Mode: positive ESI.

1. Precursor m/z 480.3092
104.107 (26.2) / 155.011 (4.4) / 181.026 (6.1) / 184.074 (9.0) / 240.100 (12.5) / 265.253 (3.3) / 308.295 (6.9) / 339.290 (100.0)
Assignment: Main product ions: 339.290 C21H39O3+, 104.107 C5H14NO+. The ion is C23H47NO7P+. Class: Glycerophospholipids. Eluted at 487 s.

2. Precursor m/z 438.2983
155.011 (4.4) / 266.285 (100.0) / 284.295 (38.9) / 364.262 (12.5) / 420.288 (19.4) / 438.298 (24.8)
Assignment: Assigned ions: 284.295 C18H38NO+, 266.285 C18H36N+. Lipid LPE O-16:1 (C21H44NO6P, [M+H]+), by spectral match. Compound class: ether lysophosphatidylethanolamine. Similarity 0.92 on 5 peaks. Eluted at 510 s.

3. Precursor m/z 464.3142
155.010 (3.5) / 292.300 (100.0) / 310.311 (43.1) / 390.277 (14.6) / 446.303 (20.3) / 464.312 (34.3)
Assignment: Fragments: 446.303 C23H45NO5P+, 390.277 C20H41NO4P+, 310.311 C20H40NO+, 292.300 C20H38N+. Lipid LPE O-18:2 (C23H46NO6P, [M+H]+); chains and positions are not fixed. Eluted at 523 s.

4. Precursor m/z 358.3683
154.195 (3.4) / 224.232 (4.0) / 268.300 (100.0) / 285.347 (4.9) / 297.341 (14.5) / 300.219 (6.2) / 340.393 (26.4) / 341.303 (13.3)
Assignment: The ion is C22H48NO2+. Eluted at 541 s.

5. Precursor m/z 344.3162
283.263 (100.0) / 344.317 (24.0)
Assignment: The ion is C20H42NO3+. Class: Fatty Acyls. Eluted at 544 s.

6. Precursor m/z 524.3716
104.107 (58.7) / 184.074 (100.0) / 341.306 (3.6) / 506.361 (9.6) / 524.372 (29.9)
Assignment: Fragments: 184.074 C5H15NO4P+, 104.107 C5H14NO+. Lipid: LPC 18:0 (C26H54NO7P, [M+H]+). Eluted at 562 s.

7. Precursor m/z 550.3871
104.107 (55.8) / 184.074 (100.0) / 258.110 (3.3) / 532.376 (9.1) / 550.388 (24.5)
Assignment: Fragment formulas: 532.376 C28H55NO6P+, 184.074 C5H15NO4P+, 104.107 C5H14NO+. Fragments are those of a lysophosphatidylcholine. Mass fits LPC 20:1, C28H56NO7P, as [M+H]+. Eluted at 566 s.

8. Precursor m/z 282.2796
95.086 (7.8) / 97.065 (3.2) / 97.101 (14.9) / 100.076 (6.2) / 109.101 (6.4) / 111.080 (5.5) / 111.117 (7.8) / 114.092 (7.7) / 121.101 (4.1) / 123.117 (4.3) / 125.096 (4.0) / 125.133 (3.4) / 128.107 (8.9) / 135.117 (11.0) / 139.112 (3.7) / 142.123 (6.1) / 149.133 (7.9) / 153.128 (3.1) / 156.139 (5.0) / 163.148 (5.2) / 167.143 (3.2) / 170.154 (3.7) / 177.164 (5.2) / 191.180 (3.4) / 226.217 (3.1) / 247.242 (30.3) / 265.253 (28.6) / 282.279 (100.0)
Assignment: Peaks explained: 265.253 C18H33O+, 247.242 C18H31+, 135.117 C10H15+, 97.101 C7H13+. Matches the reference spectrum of FA 18:1 amide: C18H35NO, ion [M+H]+. (fatty acid amide). Eluted at 583 s.

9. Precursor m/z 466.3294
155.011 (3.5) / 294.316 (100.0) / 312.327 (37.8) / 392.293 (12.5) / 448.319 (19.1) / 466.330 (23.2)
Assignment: Main product ions: 312.327 C20H42NO+, 294.316 C20H40N+. Ion C23H49NO6P+, likely [M+H]+ of C23H48NO6P; structure open. Class: Glycerophospholipids. Eluted at 626 s.

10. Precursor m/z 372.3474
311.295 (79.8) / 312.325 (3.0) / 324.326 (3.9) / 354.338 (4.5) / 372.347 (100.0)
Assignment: Main product ions: 354.338 C22H44NO2+, 324.326 C21H42NO+, 311.295 C20H39O2+. The ion is C22H46NO3+. Eluted at 658 s.

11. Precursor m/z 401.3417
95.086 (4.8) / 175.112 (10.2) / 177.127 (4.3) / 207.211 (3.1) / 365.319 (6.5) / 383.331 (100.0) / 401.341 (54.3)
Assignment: Assigned ions: 383.331 C27H43O+, 175.112 C12H15O+. The ion is C27H45O2+. Class: Steroids and steroid derivatives. Eluted at 679 s.

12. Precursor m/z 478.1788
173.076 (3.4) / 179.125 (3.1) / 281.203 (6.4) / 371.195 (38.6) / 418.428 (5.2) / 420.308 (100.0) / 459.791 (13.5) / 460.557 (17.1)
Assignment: Not annotated. Eluted at 732 s.

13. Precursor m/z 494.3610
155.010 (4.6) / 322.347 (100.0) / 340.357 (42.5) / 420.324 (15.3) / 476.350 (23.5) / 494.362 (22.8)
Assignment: Assigned ions: 476.350 C25H51NO5P+, 340.357 C22H46NO+, 322.347 C22H44N+. Lipid LPE O-20:1 (C25H52NO6P, [M+H]+); chains and positions are not fixed. Eluted at 757 s.

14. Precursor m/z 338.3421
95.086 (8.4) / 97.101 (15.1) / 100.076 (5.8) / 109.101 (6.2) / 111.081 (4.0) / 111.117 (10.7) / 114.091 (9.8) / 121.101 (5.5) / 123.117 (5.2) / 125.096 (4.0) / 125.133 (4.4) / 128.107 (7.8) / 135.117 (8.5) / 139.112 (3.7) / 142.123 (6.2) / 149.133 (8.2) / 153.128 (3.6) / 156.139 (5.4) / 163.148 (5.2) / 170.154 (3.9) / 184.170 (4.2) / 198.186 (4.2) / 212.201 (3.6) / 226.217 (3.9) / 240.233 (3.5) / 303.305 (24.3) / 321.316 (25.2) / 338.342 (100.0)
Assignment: The precursor loses H3N (ammonia) to 321.316. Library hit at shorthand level: FA 22:1 amide | C22H43NO | [M+H]+. Eluted at 822 s.

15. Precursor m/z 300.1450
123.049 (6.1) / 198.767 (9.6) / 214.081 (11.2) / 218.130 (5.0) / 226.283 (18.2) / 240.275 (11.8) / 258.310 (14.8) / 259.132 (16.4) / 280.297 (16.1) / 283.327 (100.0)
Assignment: Unassigned. Eluted at 823 s.

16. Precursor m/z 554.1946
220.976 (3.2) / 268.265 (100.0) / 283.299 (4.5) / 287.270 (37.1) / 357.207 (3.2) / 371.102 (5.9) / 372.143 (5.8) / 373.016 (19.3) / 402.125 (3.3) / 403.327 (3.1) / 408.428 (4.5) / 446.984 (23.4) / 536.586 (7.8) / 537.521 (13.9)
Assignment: No annotation. Eluted at 859 s.

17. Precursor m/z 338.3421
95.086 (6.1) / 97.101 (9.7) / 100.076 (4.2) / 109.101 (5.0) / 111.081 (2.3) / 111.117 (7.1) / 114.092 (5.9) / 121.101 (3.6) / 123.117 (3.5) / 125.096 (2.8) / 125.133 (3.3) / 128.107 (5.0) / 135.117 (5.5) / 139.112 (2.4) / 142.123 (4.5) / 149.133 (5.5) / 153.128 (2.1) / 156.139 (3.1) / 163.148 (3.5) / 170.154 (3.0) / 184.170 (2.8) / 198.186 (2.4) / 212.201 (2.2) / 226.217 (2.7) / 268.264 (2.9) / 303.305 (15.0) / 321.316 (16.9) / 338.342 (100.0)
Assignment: The precursor loses H3N (ammonia) to 321.316. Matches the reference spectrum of FA 22:1 amide: C22H43NO, ion [M+H]+. Class: fatty acid amide. Eluted at 861 s.

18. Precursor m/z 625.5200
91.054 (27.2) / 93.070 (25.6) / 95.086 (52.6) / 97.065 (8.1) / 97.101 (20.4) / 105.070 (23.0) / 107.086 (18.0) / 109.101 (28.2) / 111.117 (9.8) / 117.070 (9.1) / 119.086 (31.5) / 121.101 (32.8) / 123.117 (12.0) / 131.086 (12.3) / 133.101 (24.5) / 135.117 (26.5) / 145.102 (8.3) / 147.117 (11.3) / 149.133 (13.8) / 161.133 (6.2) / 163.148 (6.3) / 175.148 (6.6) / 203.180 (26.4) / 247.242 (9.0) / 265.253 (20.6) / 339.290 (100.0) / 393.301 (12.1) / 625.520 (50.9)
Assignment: Ion C41H69O4+, likely [M+H-H2O]+ of C41H70O5; structure open. Class: Glycerolipids. Eluted at 930 s.

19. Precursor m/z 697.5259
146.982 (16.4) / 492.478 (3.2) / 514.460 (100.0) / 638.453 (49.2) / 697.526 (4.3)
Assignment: Assigned ions: 638.453 C34H66NNaO6P+, 514.460 C32H61NNaO2+, 146.982 C2H5NaO4P+. Lipid SM 32:1;O2 (C37H75N2O6P, [M+Na]+); chains and positions are not fixed. Eluted at 967 s.

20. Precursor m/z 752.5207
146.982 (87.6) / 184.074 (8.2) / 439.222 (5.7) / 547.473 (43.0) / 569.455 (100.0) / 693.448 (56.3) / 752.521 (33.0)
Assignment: Fragment formulas: 693.448 C37H67NaO8P+, 547.473 C35H63O4+, 146.982 C2H5NaO4P+. Ion C40H76NNaO8P+, likely [M+Na]+ of C40H76NO8P; structure open. Class: Glycerophospholipids. Eluted at 1001 s.

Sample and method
Sample origin: Homo sapiens
Instrument: LTQ Orbitrap Velos
Material: cells
Treatment: empty vector control (PLVX)
Time: 48 h
Strain: HEK293T
Data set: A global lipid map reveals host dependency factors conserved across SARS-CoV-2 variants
Keywords: SARS-CoV-2, coronavirus, COVID-19, lipidomics, triacylglycerol, lipid droplets
